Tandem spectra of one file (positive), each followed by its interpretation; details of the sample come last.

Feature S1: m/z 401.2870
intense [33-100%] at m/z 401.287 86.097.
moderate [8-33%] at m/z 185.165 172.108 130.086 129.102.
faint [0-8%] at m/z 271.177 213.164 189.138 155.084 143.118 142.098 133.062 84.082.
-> Likely formula C18H36N6O4 ([M+H]+, ion C18H37N6O4+). Class: Polypeptides. Confidence 0.95. Retention 1.0 min.
Peaks:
- 84.082 C5H10N+
- 86.097 C5H12N+
- 129.102 C6H13N2O+
- 130.086 C6H12NO2+
- 133.062 C7H7N3+•
- 142.098 C6H12N3O+
- 143.118 C7H15N2O+
- 172.108 C7H14N3O2+
- 185.165 C10H21N2O+
- 189.138 C12H17N2+
- 271.177 C12H23N4O3+
- 401.287 precursor

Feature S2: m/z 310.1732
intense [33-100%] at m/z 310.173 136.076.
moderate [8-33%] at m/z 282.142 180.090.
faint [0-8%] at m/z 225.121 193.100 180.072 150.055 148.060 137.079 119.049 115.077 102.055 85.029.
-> Likely formula C13H25N3O4 ([M+Na]+, ion C13H25N3NaO4+). This ion alone may not settle the call. Confidence 0.92. Retention 0.7 min.
Peaks:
- 85.029 C4H5O2+
- 102.055 C4H8NO2+
- 119.049 C8H7O+
- 136.076 C8H10NO+
- 148.060 C5H10NO4+
- 150.055 C8H8NO2+
- 225.121 C9H18N2NaO3+ (loss of C4H7NO)
- 282.142 C11H21N3NaO4+ (loss of C2H4)
- 310.173 precursor

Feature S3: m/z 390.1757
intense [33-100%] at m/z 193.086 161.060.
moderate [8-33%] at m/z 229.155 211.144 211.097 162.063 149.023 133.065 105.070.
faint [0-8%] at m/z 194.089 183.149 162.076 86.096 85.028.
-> Ion formula C17H28NO9+; adduct and structure open. Confidence 1.00. Retention 1.7 min.
Peaks:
- 85.028 C4H5O2+
- 105.070 C8H9+
- 133.065 C9H9O+
- 149.023 C8H5O3+
- 161.060 C10H9O2+
- 162.076 C6H12NO4+
- 193.086 C11H13O3+
- 211.097 C11H15O4+

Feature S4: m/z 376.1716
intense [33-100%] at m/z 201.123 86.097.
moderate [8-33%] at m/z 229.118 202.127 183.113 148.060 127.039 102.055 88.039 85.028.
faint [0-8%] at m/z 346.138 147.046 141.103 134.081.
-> Likely formula C15H25N3O8 ([M+H]+, ion C15H26N3O8+). Confidence 0.93. Retention 1.5 min.
Peaks:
- 85.028 C4H5O2+
- 86.097 C5H12N+
- 88.039 C3H6NO2+
- 102.055 C4H8NO2+
- 127.039 C6H7O3+
- 134.081 C5H12NO3+
- 141.103 C7H13N2O+
- 148.060 C5H10NO4+
- 183.113 C9H15N2O2+
- 201.123 C9H17N2O3+
- 229.118 C10H17N2O4+

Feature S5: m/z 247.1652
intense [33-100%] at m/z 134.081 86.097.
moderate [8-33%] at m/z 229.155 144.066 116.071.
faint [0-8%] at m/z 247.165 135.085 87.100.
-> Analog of Isoleucylglutamate (CCC(C)C(N)C(=O)NC(CCC(=O)O)C(=O)O); mass difference -13.9793, +H2 -O. Formula C11H22N2O4, [M+H]+. The formula is firmer than the structure. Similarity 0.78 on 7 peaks. Retention 1.0 min.
Peaks:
- 86.097 C5H12N+
- 116.071 C5H10NO2+
- 134.081 C5H12NO3+
- 247.165 precursor

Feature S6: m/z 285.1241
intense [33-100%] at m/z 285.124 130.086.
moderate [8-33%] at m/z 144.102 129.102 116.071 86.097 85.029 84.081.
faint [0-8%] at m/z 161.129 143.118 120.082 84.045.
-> Likely formula C11H22N2O3S ([M+Na]+, ion C11H22N2NaO3S+). Class: Carboxylic acids and derivatives. This ion alone may not settle the call. Confidence 0.91. Retention 1.8 min.
Peaks:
- 84.045 C4H6NO+
- 84.081 C5H10N+
- 85.029 C4H5O2+
- 86.097 C5H12N+
- 116.071 C5H10NO2+
- 129.102 C6H13N2O+
- 130.086 C6H12NO2+
- 143.118 C7H15N2O+
- 144.102 C7H14NO2+
- 161.129 C7H17N2O2+
- 285.124 precursor

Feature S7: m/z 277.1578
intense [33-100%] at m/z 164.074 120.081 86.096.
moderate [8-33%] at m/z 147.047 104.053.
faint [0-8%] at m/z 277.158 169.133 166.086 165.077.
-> Likely formula C12H24N2O3S ([M+H]+, ion C12H25N2O3S+). Class: Carboxylic acids and derivatives. Confidence 0.98. Retention 2.3 min.
Structure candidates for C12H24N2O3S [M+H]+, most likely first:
- COC(=O)C(CCSC)NC(=O)C(N)CC(C)C (in silico): 0.12
- something else: 0.88
Peaks:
- 86.096 C5H12N+
- 104.053 C4H10NS+
- 120.081 C8H10N+
- 147.047 C6H11O2S+
- 164.074 C6H14NO2S+
- 166.086 C9H12NO2+
- 169.133 C9H17N2O+
- 277.158 precursor

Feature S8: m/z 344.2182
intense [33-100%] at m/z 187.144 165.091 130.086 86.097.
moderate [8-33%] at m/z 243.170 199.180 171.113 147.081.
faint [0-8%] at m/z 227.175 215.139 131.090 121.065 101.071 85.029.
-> Likely formula C16H29N3O5 ([M+H]+, ion C16H30N3O5+). Class: Carboxylic acids and derivatives. Confidence 0.96. Retention 2.2 min.
Peaks:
- 85.029 C4H5O2+
- 86.097 C5H12N+
- 101.071 C4H9N2O+
- 121.065 C8H9O+
- 130.086 C6H12NO2+
- 147.081 C10H11O+
- 165.091 C10H13O2+
- 171.113 C8H15N2O2+
- 187.144 C9H19N2O2+
- 199.180 C11H23N2O+
- 215.139 C10H19N2O3+
- 227.175 C12H23N2O2+
- 243.170 C12H23N2O3+

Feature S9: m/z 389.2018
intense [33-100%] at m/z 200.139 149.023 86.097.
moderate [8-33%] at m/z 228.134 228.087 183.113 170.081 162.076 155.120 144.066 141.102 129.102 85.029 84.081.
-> Likely formula C16H28N4O7 ([M+H]+, ion C16H29N4O7+). Confidence 0.97. Retention 1.6 min.
Peaks:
- 84.081 C5H10N+
- 85.029 C4H5O2+
- 86.097 C5H12N+
- 129.102 C6H13N2O+
- 141.102 C7H13N2O+
- 144.066 C6H10NO3+
- 149.023 C8H5O3+
- 162.076 C6H12NO4+
- 170.081 C8H12NO3+
- 183.113 C9H15N2O2+
- 200.139 C9H18N3O2+
- 228.087 C10H14NO5+
- 228.134 C10H18N3O3+

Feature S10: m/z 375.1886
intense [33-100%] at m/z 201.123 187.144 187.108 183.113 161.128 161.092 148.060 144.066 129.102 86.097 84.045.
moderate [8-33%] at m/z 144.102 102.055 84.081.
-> Likely formula C15H26N4O7 ([M+H]+, ion C15H27N4O7+). Confidence 0.93. Retention 0.6 min.
Peaks:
- 84.045 C4H6NO+
- 84.081 C5H10N+
- 86.097 C5H12N+
- 102.055 C4H8NO2+
- 129.102 C6H13N2O+
- 144.066 C6H10NO3+
- 144.102 C7H14NO2+
- 148.060 C5H10NO4+
- 161.092 C6H13N2O3+
- 161.128 C7H17N2O2+
- 183.113 C9H15N2O2+
- 187.108 C8H15N2O3+
- 187.144 C9H19N2O2+
- 201.123 C9H17N2O3+

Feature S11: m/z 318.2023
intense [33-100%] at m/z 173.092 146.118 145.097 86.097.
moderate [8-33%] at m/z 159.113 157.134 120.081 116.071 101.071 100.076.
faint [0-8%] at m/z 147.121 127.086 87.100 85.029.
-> Likely formula C14H27N3O5 ([M+H]+, ion C14H28N3O5+). Class: Polypeptides. Confidence 0.97. Retention 2.0 min.
Peaks:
- 85.029 C4H5O2+
- 86.097 C5H12N+
- 100.076 C5H10NO+
- 101.071 C4H9N2O+
- 116.071 C5H10NO2+
- 120.081 C8H10N+
- 127.086 C6H11N2O+
- 145.097 C6H13N2O2+
- 146.118 C7H16NO2+
- 157.134 C8H17N2O+
- 159.113 C7H15N2O2+
- 173.092 C7H13N2O3+

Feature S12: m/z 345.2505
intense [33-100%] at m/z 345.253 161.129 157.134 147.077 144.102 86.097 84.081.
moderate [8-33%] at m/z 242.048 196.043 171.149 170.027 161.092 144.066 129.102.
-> Likely formula C16H32N4O4 ([M+H]+, ion C16H33N4O4+). Class: Polypeptides. Confidence 0.97. Retention 0.6 min.
Peaks:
- 84.081 C5H10N+
- 86.097 C5H12N+
- 129.102 C6H13N2O+
- 144.066 C6H10NO3+
- 144.102 C7H14NO2+
- 147.077 C5H11N2O3+
- 157.134 C8H17N2O+
- 161.092 C6H13N2O3+
- 161.129 C7H17N2O2+
- 171.149 C9H19N2O+
- 345.253 precursor

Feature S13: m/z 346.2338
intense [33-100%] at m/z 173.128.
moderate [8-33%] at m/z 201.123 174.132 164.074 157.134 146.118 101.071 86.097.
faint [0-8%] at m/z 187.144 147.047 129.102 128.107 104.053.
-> Likely formula C16H31N3O5 ([M+H]+, ion C16H32N3O5+). Confidence 0.93. Retention 2.4 min.
Peaks:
- 86.097 C5H12N+
- 101.071 C4H9N2O+
- 128.107 C7H14NO+
- 129.102 C6H13N2O+
- 146.118 C7H16NO2+
- 157.134 C8H17N2O+
- 173.128 C8H17N2O2+
- 187.144 C9H19N2O2+
- 201.123 C9H17N2O3+

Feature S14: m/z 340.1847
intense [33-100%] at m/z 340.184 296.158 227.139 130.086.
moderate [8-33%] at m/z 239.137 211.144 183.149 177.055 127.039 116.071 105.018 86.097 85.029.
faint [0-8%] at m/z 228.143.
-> Likely formula C14H27N3O5 ([M+Na]+, ion C14H27N3NaO5+). Class: Polypeptides. This ion alone may not settle the call. Confidence 0.93. Retention 2.0 min.
Peaks:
- 85.029 C4H5O2+
- 86.097 C5H12N+
- 105.018 C3H5O4+
- 116.071 C5H10NO2+
- 127.039 C6H7O3+
- 130.086 C6H12NO2+
- 177.055 C10H9O3+
- 183.149 C10H19N2O+
- 211.144 C11H19N2O2+
- 227.139 C11H19N2O3+
- 239.137 C10H20N2NaO3+
- 296.158 C12H23N3NaO4+ (loss of C2H4O)
- 340.184 precursor

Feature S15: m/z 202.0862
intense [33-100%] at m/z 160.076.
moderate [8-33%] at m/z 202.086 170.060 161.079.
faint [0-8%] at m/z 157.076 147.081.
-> Ion formula probably C12H12NO2+. Confidence 0.68. Retention 2.1 min.
Peaks:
- 147.081 C10H11O+ (loss of C2HNO)
- 160.076 C10H10NO+ (loss of C2H2O)
- 170.060 C11H8NO+ (loss of CH4O)
- 202.086 precursor

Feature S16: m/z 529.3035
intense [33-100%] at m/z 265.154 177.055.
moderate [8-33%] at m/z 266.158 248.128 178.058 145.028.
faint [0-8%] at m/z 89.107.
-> Ion formula C28H41N4O6+; adduct and structure open. Class: Cinnamic acids and derivatives. Confidence 0.99. Retention 1.7 min.
Peaks:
- 89.107 C4H13N2+
- 145.028 C9H5O2+
- 177.055 C10H9O3+
- 248.128 C14H18NO3+
- 265.154 C14H21N2O3+

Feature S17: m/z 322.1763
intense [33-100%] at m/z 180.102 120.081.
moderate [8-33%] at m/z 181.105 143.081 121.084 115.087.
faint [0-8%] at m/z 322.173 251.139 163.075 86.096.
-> Likely formula C16H23N3O4 ([M+H]+, ion C16H24N3O4+). Confidence 0.98. Retention 2.2 min.
Structure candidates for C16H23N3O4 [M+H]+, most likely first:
- COC(=O)C(Cc1ccccc1)NC(=O)C(C)NC(=O)C(C)N (in silico): 0.21
- something else: 0.79
Peaks:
- 86.096 C5H12N+
- 115.087 C5H11N2O+
- 120.081 C8H10N+
- 143.081 C6H11N2O2+
- 163.075 C10H11O2+
- 180.102 C10H14NO2+
- 251.139 C13H19N2O3+ (loss of C3H5NO)
- 322.173 precursor

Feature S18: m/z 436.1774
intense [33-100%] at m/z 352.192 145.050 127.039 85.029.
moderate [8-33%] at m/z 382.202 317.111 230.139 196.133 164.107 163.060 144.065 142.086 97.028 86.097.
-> Likely formula C18H26O11 ([M+NH4]+, ion C18H30NO11+). Confidence 0.95. Retention 1.0 min.
Structure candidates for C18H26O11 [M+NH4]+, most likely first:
- OCC1OC(OC2C(Oc3ccccc3)OC(CO)C(O)C2O)C(O)C(O)C1O: 0.22
- OCC1OC(OC2C(CO)OC(Oc3ccccc3)C(O)C2O)C(O)C(O)C1O: 0.17
- something else: 0.61
Peaks:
- 85.029 C4H5O2+
- 97.028 C5H5O2+
- 127.039 C6H7O3+
- 145.050 C6H9O4+
- 163.060 C6H11O5+
- 164.107 C10H14NO+
- 196.133 C11H18NO2+
- 230.139 C11H20NO4+
- 317.111 C13H19NO8+•

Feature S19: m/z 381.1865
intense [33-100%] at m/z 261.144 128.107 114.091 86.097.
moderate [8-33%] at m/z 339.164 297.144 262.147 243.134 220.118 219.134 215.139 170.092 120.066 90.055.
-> Likely formula C15H28N2O9 ([M+H]+, ion C15H29N2O9+). Confidence 0.91. Retention 0.6 min.
Peaks:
- 86.097 C5H12N+
- 90.055 C3H8NO2+
- 114.091 C6H12NO+
- 120.066 C4H10NO3+
- 128.107 C7H14NO+
- 215.139 C10H19N2O3+
- 219.134 C9H19N2O4+
- 220.118 C9H18NO5+
- 243.134 C11H19N2O4+
- 261.144 C11H21N2O5+
- 297.144 C14H21N2O5+ (loss of CH8O4)
- 339.164 C14H27O9+ (loss of CH2N2)

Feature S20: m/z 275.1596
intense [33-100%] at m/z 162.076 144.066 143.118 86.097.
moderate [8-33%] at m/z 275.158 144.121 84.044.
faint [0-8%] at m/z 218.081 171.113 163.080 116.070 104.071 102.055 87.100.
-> Level 3: related to the [M+H]+ ion of Leu-Glu, CC(C)CC(N)C(=O)NC(CCC(=O)O)C(=O)O, with +CH2 (+14.0157 Da). Likely C12H22N2O5, observed as [M+H]+. Treat the relationship as a lead only. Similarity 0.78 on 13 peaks. Retention 1.6 min.
Peaks:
- 84.044 C4H6NO+
- 86.097 C5H12N+
- 102.055 C4H8NO2+
- 116.070 C5H10NO2+
- 143.118 C7H15N2O+
- 144.066 C6H10NO3+
- 162.076 C6H12NO4+
- 171.113 C8H15N2O2+
- 275.158 precursor

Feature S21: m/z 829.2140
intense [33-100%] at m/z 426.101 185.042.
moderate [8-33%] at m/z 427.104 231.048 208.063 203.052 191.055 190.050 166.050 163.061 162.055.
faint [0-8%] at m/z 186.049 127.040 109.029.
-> Ion formula C32H42N2NaO22+; adduct and structure open. This ion alone may not settle the call. Confidence 0.91. Retention 2.0 min.
Peaks:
- 162.055 C9H8NO2+
- 166.050 C8H8NO3+
- 185.042 C6H10NaO5+
- 190.050 C10H8NO3+
- 191.055 C7H11O6+
- 203.052 C6H12NaO6+
- 231.048 C7H12NaO7+

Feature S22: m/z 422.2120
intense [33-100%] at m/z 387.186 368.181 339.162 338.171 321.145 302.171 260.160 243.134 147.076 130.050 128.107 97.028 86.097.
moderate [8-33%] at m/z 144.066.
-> Likely formula C17H31N3O9 ([M+H]+, ion C17H32N3O9+). Class: Carboxylic acids and derivatives. Confidence 0.92. Retention 0.6 min.
Peaks:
- 86.097 C5H12N+
- 97.028 C5H5O2+
- 128.107 C7H14NO+
- 130.050 C5H8NO3+
- 144.066 C6H10NO3+
- 147.076 C5H11N2O3+
- 243.134 C11H19N2O4+
- 260.160 C11H22N3O4+
- 302.171 C13H24N3O5+
- 321.145 C16H21N2O5+
- 338.171 C16H24N3O5+ (loss of CH8O4)
- 368.181 C17H26N3O6+ (loss of 3 H2O)

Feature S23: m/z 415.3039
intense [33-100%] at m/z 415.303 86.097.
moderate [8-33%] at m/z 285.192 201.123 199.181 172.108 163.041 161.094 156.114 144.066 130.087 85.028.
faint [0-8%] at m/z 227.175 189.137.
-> Likely formula C19H38N6O4 ([M+H]+, ion C19H39N6O4+). Class: Polypeptides. Confidence 0.97. Retention 1.6 min.
Peaks:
- 85.028 C4H5O2+
- 86.097 C5H12N+
- 130.087 C6H12NO2+
- 144.066 C6H10NO3+
- 156.114 C7H14N3O+
- 161.094 C9H11N3+•
- 172.108 C7H14N3O2+
- 189.137 C12H17N2+
- 199.181 C11H23N2O+
- 201.123 C9H17N2O3+
- 227.175 C12H23N2O2+
- 285.192 C13H25N4O3+
- 415.303 precursor

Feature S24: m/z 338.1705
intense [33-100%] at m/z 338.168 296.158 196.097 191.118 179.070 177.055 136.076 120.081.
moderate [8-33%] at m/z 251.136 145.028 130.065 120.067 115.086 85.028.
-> Likely formula C16H23N3O5 ([M+H]+, ion C16H24N3O5+). Class: Polypeptides. Confidence 0.97. Retention 1.7 min.
Structure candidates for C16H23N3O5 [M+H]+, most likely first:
- Ala-Phe-Thr, CC(N)C(=O)NC(Cc1ccccc1)C(=O)NC(C(=O)O)C(C)O: 0.08
- COC(=O)C(Cc1ccc(O)cc1)NC(=O)C(C)NC(=O)C(C)N (in silico): 0.05
- Phe-Ala-Thr, CC(NC(=O)C(N)Cc1ccccc1)C(=O)NC(C(=O)O)C(C)O: 0.03
- something else: 0.84
Peaks:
- 85.028 C4H5O2+
- 115.086 C5H11N2O+
- 120.081 C8H10N+
- 130.065 C9H8N+
- 136.076 C8H10NO+
- 145.028 C9H5O2+
- 177.055 C10H9O3+
- 179.070 C10H11O3+
- 191.118 C11H15N2O+
- 196.097 C10H14NO3+
- 338.168 precursor

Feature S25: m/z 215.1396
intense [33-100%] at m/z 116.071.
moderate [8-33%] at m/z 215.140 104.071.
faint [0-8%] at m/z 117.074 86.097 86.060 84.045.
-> Likely formula C10H18N2O3 ([M+H]+, ion C10H19N2O3+). Class: Carboxylic acids and derivatives. Confidence 0.91. Retention 0.6 min.
Peaks:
- 84.045 C4H6NO+
- 86.060 C4H8NO+
- 86.097 C5H12N+
- 104.071 C4H10NO2+
- 116.071 C5H10NO2+ (loss of C5H9NO)
- 215.140 precursor

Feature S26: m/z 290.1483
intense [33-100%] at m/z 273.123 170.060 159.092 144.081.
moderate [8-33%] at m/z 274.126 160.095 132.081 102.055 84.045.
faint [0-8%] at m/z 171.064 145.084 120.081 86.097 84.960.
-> Likely formula C15H19N3O3 ([M+H]+, ion C15H20N3O3+). Class: Carboxylic acids and derivatives. Confidence 0.99. Retention 2.2 min.
Structure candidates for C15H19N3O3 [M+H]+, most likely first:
- CC(C)(NC(=O)C(N)Cc1c[nH]c2ccccc12)C(=O)O: 0.21
- COC(=O)C(C)NC(=O)C(N)Cc1c[nH]c2ccccc12: 0.07
- something else: 0.72
Peaks:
- 84.045 C4H6NO+
- 86.097 C5H12N+
- 102.055 C4H8NO2+
- 120.081 C8H10N+
- 132.081 C9H10N+
- 144.081 C10H10N+
- 159.092 C10H11N2+
- 170.060 C11H8NO+
- 273.123 C15H17N2O3+ (loss of NH3)

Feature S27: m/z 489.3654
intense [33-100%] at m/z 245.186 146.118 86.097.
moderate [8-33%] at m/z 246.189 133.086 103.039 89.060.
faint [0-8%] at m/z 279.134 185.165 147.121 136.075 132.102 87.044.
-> Ion formula C24H49N4O6+; adduct and structure open. Class: Carboxylic acids and derivatives. Confidence 0.99. Retention 2.2 min.
Peaks:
- 86.097 C5H12N+
- 87.044 C4H7O2+
- 103.039 C4H7O3+
- 132.102 C6H14NO2+
- 136.075 C8H10NO+
- 146.118 C7H16NO2+
- 185.165 C10H21N2O+
- 245.186 C12H25N2O3+

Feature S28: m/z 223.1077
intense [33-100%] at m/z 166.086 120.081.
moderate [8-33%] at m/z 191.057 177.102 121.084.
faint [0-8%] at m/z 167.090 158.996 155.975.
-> Formula C11H14N2O3, ion [M+H]+. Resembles Glycyl-L-phenylalanine (NCC(=O)NC(Cc1ccccc1)C(=O)O) but not peak for peak; possibly an isomer. (Carboxylic acids and derivatives). Retention 1.0 min.
Peaks:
- 120.081 C8H10N+
- 166.086 C9H12NO2+ (loss of C2H3NO)
- 177.102 C10H13N2O+ (loss of CH2O2)

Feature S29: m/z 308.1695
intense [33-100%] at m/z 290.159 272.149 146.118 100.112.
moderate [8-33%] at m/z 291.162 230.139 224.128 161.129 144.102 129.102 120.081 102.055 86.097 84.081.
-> Ion formula probably C13H26NO7+. Confidence 0.56. Retention 0.9 min.
Peaks:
- 84.081 C5H10N+
- 86.097 C5H12N+
- 100.112 C6H14N+
- 102.055 C4H8NO2+
- 120.081 C8H10N+
- 144.102 C7H14NO2+
- 146.118 C7H16NO2+
- 224.128 C12H18NO3+ (loss of CH8O4)
- 230.139 C11H20NO4+ (loss of C2H6O3)
- 272.149 C13H22NO5+ (loss of 2 H2O)
- 290.159 C13H24NO6+ (loss of H2O)

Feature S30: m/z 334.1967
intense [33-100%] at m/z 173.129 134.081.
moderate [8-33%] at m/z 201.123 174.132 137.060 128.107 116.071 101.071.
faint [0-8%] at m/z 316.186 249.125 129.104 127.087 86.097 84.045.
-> Likely formula C14H27N3O6 ([M+H]+, ion C14H28N3O6+). Confidence 0.98. Retention 0.7 min.
Peaks:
- 84.045 C4H6NO+
- 86.097 C5H12N+
- 101.071 C4H9N2O+
- 116.071 C5H10NO2+
- 127.087 C6H11N2O+
- 128.107 C7H14NO+
- 134.081 C5H12NO3+
- 137.060 C8H9O2+
- 173.129 C8H17N2O2+
- 201.123 C9H17N2O3+
- 249.125 C13H17N2O3+ (loss of CH11NO3)
- 316.186 C14H26N3O5+ (loss of H2O)

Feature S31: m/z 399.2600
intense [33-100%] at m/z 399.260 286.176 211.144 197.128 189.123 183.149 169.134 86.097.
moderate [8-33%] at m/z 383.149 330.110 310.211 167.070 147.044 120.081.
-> Likely formula C19H34N4O5 ([M+H]+, ion C19H35N4O5+). Class: Polypeptides. Confidence 0.99. Retention 2.1 min.
Structure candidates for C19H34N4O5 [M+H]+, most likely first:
- CCC(C)C(N)C(=O)N1CCCC1C(=O)NC(C(=O)NC(C)C(=O)O)C(C)C (in silico): 0.07
- CC(C)CC(N)C(=O)N1CCCC1C(=O)NC(C(=O)NC(C)C(=O)O)C(C)C (in silico): 0.06
- something else: 0.87
Peaks:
- 86.097 C5H12N+
- 120.081 C8H10N+
- 147.044 C9H7O2+
- 167.070 C9H11O3+
- 169.134 C9H17N2O+
- 183.149 C10H19N2O+
- 189.123 C8H17N2O3+
- 197.128 C10H17N2O2+
- 211.144 C11H19N2O2+
- 286.176 C13H24N3O4+
- 310.211 C16H28N3O3+ (loss of C3H7NO2)
- 399.260 precursor

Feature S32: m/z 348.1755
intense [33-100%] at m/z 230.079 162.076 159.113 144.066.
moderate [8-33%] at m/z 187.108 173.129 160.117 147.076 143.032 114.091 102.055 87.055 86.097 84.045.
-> Likely formula C14H25N3O7 ([M+H]+, ion C14H26N3O7+). Confidence 0.98. Retention 0.8 min.
Peaks:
- 84.045 C4H6NO+
- 86.097 C5H12N+
- 87.055 C3H7N2O+
- 102.055 C4H8NO2+
- 114.091 C6H12NO+
- 143.032 C4H5N3O3+•
- 144.066 C6H10NO3+
- 147.076 C5H11N2O3+
- 159.113 C7H15N2O2+
- 162.076 C6H12NO4+
- 173.129 C8H17N2O2+
- 187.108 C8H15N2O3+
- 230.079 C10H14O6+•

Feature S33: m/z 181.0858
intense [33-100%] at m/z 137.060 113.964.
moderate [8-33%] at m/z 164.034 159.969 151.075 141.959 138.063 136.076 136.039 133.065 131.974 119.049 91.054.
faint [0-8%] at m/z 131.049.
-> Ion formula C10H13O3+; adduct and structure open. Confidence 0.99. Retention 0.6 min.
Structure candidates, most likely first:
- Coniferyl alcohol, COc1cc(C=CCO)ccc1O as [M+H]+: 0.45
- 1-(4-hydroxy-3-methoxyphenyl)propane-1,3-diol, COc1cc(C(O)CCO)ccc1O as [M+H-H2O]+: 0.03
- 2-methoxy-4-[(oxiran-2-yl)methyl]phenol, COc1cc(CC2CO2)ccc1O as [M+H]+: 0.03
- something else: 0.49
Peaks:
- 91.054 C7H7+ (loss of C3H6O3)
- 119.049 C8H7O+ (loss of C2H6O2)
- 131.049 C9H7O+ (loss of CH6O2)
- 133.065 C9H9O+ (loss of CH4O2)
- 137.060 C8H9O2+ (loss of C2H4O)
- 151.075 C9H11O2+ (loss of CH2O)

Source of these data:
Organism: Zea mays with Bacillus subtilis
Acquired on: Q-Exactive
Preparation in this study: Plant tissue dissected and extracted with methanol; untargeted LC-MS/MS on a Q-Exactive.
Treatment: Bacillus subtilis inoculation
Extract: methanol
Material: corn plant tissue
Study: Corn-Bacillus Interaction V
Tags: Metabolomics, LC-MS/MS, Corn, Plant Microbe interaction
